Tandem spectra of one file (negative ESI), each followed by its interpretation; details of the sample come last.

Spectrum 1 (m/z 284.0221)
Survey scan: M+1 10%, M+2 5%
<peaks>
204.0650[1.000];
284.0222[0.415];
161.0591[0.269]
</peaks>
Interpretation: Ion C11H10NO6S-, likely [M-H]- of C11H11NO6S; structure open. Confidence 0.99. Eluted at 1.5 min. CE 30.
Assigned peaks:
- 161.0591: C10H9O2-
- 204.0650: C11H10NO3- loss of SO3
- 284.0222: precursor

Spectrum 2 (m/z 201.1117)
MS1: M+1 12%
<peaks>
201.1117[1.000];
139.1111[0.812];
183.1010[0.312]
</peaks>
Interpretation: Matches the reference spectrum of Sebacic acid. Formula C10H18O4, ion [M-H]-, structure C(CCCCCC(=O)O)CCC(=O)O. In shorthand, FA 10:1;O2. Compound class: Lipids and lipid-like molecules / Fatty Acyls. Eluted at 1.5 min. CE 30.
Assigned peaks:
- 139.1111: C9H15O- loss of CH2O3
- 183.1010: C10H15O3- loss of H2O
- 201.1117: precursor

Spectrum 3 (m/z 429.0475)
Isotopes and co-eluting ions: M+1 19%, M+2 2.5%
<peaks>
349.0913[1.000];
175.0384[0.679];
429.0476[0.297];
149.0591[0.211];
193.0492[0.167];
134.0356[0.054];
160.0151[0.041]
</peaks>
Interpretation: Ion C17H17O11S-, likely [M-H]- of C17H18O11S; structure open. Class: Cinnamic acids and derivatives. Confidence 0.98. Eluted at 1.5 min. CE 30.
Assigned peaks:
- 149.0591: C9H9O2-
- 175.0384: C10H7O3-
- 193.0492: C10H9O4-
- 349.0913: C17H17O8- loss of SO3
- 429.0476: precursor
Structure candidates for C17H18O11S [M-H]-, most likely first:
- COc1cc(C=CC(=O)OC2CC3(O)CC(OC3=O)C2O)ccc1OS(=O)(=O)O (in silico) (0.13)
- COc1cc(C=CC(=O)OC2C(O)CC3(O)CC2OC3=O)ccc1OS(=O)(=O)O (in silico) (0.04)
- COc1cc(C=CC(=O)OC2CC(C(=O)O)=CC(O)C2OS(=O)(=O)O)ccc1O (in silico) (0.03)
- other (0.80)

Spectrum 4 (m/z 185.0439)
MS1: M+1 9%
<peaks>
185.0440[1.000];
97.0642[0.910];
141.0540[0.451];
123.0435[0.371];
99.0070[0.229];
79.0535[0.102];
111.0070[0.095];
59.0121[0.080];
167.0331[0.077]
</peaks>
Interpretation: The ion is C8H9O5-. Confidence 0.91. Eluted at 1.5 min. CE 30.
Assigned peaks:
- 59.0121: C2H3O2-
- 79.0535: C6H7-
- 97.0642: C6H9O- loss of C2O4
- 99.0070: C4H3O3- loss of C4H6O2
- 111.0070: C5H3O3- loss of C3H6O2
- 123.0435: C7H7O2- loss of CH2O3
- 141.0540: C7H9O3- loss of CO2
- 167.0331: C8H7O4- loss of H2O
- 185.0440: precursor

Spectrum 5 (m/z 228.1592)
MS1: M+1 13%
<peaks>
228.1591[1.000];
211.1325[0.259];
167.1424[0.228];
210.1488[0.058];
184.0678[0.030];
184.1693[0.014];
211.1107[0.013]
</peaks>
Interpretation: Ion C12H22NO3-, likely [M-H]- of C12H23NO3; structure open. Class: Fatty Acyls. Confidence 1.00. Eluted at 1.5 min. CE 30.
Assigned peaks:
- 167.1424: C11H19O- loss of CH3NO2
- 184.1693: C11H22NO- loss of CO2
- 210.1488: C12H20NO2- loss of H2O
- 211.1325: C12H19O3- loss of NH3
- 228.1591: precursor
Structure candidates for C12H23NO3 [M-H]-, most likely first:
- 12-amino-12-oxododecanoic acid, NC(=O)CCCCCCCCCCC(=O)O (in silico) (0.12)
- other (0.88)

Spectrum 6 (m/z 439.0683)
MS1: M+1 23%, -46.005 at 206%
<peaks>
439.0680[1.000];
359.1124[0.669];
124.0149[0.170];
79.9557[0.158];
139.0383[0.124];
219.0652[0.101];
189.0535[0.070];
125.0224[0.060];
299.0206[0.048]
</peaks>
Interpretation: The ion is C19H19O10S-. Another ion of the same compound would help confirm this. Confidence 0.94. Eluted at 1.5 min. CE 30.
Assigned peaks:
- 125.0224: C6H5O3-
- 139.0383: C7H7O3-
- 189.0535: C11H9O3-
- 219.0652: C12H11O4-
- 299.0206: C12H11O7S-
- 359.1124: C19H19O7- loss of SO3
- 439.0680: precursor

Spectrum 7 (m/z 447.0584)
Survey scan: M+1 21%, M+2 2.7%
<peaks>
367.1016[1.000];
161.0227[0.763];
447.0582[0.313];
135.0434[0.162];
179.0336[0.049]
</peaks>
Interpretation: Ion C17H19O12S-, likely [M-H]- of C17H20O12S; structure open. Confidence 0.99. Eluted at 1.5 min. CE 30.
Assigned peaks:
- 135.0434: C8H7O2-
- 161.0227: C9H5O3-
- 179.0336: C9H7O4-
- 367.1016: C17H19O9- loss of SO3
- 447.0582: precursor

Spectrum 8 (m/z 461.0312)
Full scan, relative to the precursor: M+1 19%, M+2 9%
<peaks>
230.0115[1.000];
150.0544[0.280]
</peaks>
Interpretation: The ion is C16H17N2O10S2-. Confidence 0.99. Eluted at 1.5 min. CE 30.
Assigned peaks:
- 150.0544: C8H8NO2-

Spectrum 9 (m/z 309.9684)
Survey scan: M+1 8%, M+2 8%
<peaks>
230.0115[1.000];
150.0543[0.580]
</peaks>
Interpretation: Ion C8H8NO8S2-, likely [M-H]- of C8H9NO8S2; structure open. Confidence 0.98. Eluted at 1.5 min. CE 30.
Assigned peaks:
- 150.0543: C8H8NO2-
- 230.0115: C8H8NO5S- loss of SO3

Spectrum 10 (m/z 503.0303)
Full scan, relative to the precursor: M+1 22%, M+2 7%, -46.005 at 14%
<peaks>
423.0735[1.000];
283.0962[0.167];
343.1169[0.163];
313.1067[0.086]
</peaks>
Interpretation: The ion is C19H19O12S2-. Confidence 0.99. Eluted at 1.5 min. CE 30.
Assigned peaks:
- 313.1067: C18H17O5-
- 423.0735: C19H19O9S- loss of SO3

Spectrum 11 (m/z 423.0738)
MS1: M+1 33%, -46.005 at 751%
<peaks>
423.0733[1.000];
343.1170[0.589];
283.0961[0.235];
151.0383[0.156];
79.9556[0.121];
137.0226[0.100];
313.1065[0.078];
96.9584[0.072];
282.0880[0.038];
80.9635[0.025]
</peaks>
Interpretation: The ion is C19H19O9S-. Confidence 0.99. Eluted at 1.5 min. CE 30.
Assigned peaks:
- 80.9635: HO3S-
- 96.9584: HO4S-
- 137.0226: C7H5O3-
- 151.0383: C8H7O3-
- 313.1065: C18H17O5-
- 343.1170: C19H19O6- loss of SO3
- 423.0733: precursor

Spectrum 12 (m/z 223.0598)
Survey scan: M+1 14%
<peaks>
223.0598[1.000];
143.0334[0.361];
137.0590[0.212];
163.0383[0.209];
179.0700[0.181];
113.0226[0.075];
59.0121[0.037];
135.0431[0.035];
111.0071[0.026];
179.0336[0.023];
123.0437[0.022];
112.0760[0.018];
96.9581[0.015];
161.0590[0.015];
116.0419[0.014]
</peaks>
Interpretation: The ion is C11H11O5-. Confidence 0.99. Eluted at 1.5 min. CE 30.
Assigned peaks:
- 59.0121: C2H3O2-
- 111.0071: C5H3O3-
- 113.0226: C5H5O3-
- 123.0437: C7H7O2-
- 135.0431: C8H7O2- loss of C3H4O3
- 137.0590: C8H9O2- loss of C3H2O3
- 143.0334: C6H7O4- loss of C5H4O
- 161.0590: C10H9O2- loss of CH2O3
- 163.0383: C9H7O3- loss of C2H4O2
- 179.0336: C9H7O4- loss of C2H4O
- 179.0700: C10H11O3- loss of CO2
- 223.0598: precursor

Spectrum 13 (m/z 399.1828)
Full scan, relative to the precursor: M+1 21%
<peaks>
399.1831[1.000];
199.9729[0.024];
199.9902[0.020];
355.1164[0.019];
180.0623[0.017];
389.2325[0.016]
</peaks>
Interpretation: No annotation. Eluted at 1.5 min. CE 30.

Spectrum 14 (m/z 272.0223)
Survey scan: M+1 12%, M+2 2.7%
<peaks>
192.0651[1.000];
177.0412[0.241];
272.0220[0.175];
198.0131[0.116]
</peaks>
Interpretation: Ion C10H10NO6S-, likely [M-H]- of C10H11NO6S; structure open. Class: Cinnamic acids and derivatives. Confidence 0.96. Eluted at 1.5 min. CE 30.
Assigned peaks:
- 192.0651: C10H10NO3- loss of SO3
- 272.0220: precursor
Structure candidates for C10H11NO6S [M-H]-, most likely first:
- COc1cc(C=CC(=O)NS(=O)(=O)O)ccc1O (in silico) (0.15)
- other (0.85)

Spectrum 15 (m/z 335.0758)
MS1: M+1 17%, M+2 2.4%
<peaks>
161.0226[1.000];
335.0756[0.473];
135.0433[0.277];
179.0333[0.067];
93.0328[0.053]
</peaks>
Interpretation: Ion formula probably C16H15O8-. Class: Cinnamic acids and derivatives. Confidence 0.87. Eluted at 1.5 min. CE 30.
Assigned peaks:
- 93.0328: C6H5O-
- 135.0433: C8H7O2-
- 161.0226: C9H5O3-
- 179.0333: C9H7O4-
- 335.0756: precursor

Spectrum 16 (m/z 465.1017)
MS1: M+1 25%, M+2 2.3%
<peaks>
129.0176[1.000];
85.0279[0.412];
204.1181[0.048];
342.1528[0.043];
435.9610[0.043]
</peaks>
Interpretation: Unassigned. Eluted at 1.6 min. CE 30.

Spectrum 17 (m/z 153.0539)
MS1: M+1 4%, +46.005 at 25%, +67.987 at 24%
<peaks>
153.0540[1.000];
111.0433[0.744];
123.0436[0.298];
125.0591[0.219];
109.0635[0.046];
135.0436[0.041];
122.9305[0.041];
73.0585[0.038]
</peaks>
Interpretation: Ion C8H9O3-, likely [M-H]- of C8H10O3; structure open. Confidence 0.83. Eluted at 1.6 min. CE 30.
Assigned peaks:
- 109.0635: C7H9O- loss of CO2
- 111.0433: C6H7O2- loss of C2H2O
- 123.0436: C7H7O2- loss of CH2O
- 125.0591: C7H9O2- loss of CO
- 135.0436: C8H7O2- loss of H2O
- 153.0540: precursor

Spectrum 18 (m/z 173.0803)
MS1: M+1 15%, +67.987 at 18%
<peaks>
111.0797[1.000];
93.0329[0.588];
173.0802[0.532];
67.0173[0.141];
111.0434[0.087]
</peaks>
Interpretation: Ion C8H13O4-, likely [M-H]- of C8H14O4; structure open. Class: Fatty Acyls. Confidence 0.95. Eluted at 1.7 min. CE 30.
Assigned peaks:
- 67.0173: C4H3O-
- 93.0329: C6H5O- loss of C2H8O3
- 111.0434: C6H7O2- loss of C2H6O2
- 111.0797: C7H11O- loss of CH2O3
- 173.0802: precursor
Structure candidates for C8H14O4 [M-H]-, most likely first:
- Suberic acid, O=C(O)CCCCCCC(=O)O (0.30)
- 2-Ethyladipic acid, CCC(CCCC(=O)O)C(=O)O (0.03)
- other (0.67)

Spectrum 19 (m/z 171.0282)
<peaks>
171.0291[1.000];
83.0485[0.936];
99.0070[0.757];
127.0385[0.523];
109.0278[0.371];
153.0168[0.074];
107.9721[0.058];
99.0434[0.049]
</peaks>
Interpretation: C7H7O5- fits the precursor and fragments; [M-H]- of C7H8O5. Structure not assigned. Eluted at 1.7 min. CE 30.
Assigned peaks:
- 83.0485: C5H7O- loss of C2O4
- 99.0070: C4H3O3- loss of C3H4O2
- 99.0434: C5H7O2- loss of C2O3
- 109.0278: C6H5O2- loss of CH2O3
- 127.0385: C6H7O3- loss of CO2
- 153.0168: C7H5O4- loss of H2O
- 171.0291: precursor

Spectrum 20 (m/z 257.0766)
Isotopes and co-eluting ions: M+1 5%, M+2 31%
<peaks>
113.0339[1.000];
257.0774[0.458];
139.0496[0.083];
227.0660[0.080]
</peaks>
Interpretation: Ion C10H13N2O6-, likely [M-H]- of C10H14N2O6; structure open. Confidence 0.97. Eluted at 1.8 min. CE 30.
Assigned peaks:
- 113.0339: C4H5N2O2-
- 139.0496: C6H7N2O2-
- 227.0660: C9H11N2O5- loss of CH2O
- 257.0774: precursor

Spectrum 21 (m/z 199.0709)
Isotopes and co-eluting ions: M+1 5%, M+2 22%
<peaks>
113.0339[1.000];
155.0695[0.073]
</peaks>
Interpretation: Ion formula probably C8H11N2O4-. Confidence 0.54. Eluted at 1.8 min. CE 30.
Assigned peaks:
- 113.0339: C4H5N2O2- loss of C4H6O2

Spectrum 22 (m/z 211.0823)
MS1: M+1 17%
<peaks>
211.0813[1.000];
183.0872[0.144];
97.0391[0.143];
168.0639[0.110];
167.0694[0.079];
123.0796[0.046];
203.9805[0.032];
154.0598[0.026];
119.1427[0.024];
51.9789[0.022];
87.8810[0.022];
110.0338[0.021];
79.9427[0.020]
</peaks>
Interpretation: Ion C8H11N4O3-, likely [M-H]- of C8H12N4O3; structure open. Confidence 0.95. Eluted at 1.8 min. CE 30.
Assigned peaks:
- 97.0391: C4H5N2O-
- 110.0338: C4H4N3O-
- 154.0598: C6H8N3O2- loss of C2H3NO
- 183.0872: C7H11N4O2- loss of CO
- 211.0813: precursor
Structure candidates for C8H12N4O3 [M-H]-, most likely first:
- CN(C=O)c1c(N)n(C)c(=O)n(C)c1=O (0.30)
- 8-hydroxy-1,3,7-trimethyl-8,9-dihydropurine-2,6-dione, CN1c2c(n(C)c(=O)n(C)c2=O)NC1O (0.04)
- other (0.66)

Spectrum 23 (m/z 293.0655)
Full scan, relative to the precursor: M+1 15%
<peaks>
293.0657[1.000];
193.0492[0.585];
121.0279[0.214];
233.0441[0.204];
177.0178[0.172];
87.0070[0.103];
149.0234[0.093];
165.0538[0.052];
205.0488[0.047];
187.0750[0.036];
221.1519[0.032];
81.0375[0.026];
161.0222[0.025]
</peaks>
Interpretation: The ion is C14H13O7-. Confidence 0.96. Eluted at 1.8 min. CE 30.
Assigned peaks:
- 87.0070: C3H3O3-
- 121.0279: C7H5O2-
- 149.0234: C8H5O3-
- 161.0222: C9H5O3-
- 165.0538: C9H9O3-
- 177.0178: C9H5O4-
- 187.0750: C12H11O2-
- 193.0492: C10H9O4-
- 205.0488: C11H9O4- loss of C3H4O3
- 233.0441: C12H9O5- loss of C2H4O2
- 293.0657: precursor

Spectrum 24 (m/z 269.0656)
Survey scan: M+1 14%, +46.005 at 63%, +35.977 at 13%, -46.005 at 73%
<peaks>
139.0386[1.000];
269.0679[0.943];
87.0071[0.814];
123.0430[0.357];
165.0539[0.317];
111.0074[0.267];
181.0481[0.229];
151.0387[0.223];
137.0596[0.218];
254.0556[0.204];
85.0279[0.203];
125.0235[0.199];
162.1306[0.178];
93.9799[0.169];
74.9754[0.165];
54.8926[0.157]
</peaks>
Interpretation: Unknown. Eluted at 1.9 min. CE 30.

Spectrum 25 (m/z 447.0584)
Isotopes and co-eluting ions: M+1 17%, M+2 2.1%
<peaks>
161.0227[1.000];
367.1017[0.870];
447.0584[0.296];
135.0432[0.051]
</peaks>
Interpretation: Ion C17H19O12S-, likely [M-H]- of C17H20O12S; structure open. Confidence 0.99. Eluted at 1.9 min. CE 30.
Assigned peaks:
- 135.0432: C8H7O2-
- 161.0227: C9H5O3-
- 367.1017: C17H19O9- loss of SO3
- 447.0584: precursor

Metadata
Organism or sample type: Homo sapiens
Acquired on: Thermo Q Exactive Plus Orbitrap
Preparation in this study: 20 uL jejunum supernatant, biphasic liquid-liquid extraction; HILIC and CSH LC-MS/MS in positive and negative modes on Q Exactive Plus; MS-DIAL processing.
Time: time point 13
Material: jejunum lumen supernatant
Method: HILIC, negative mode
Run details: factor: Time point 13
Title: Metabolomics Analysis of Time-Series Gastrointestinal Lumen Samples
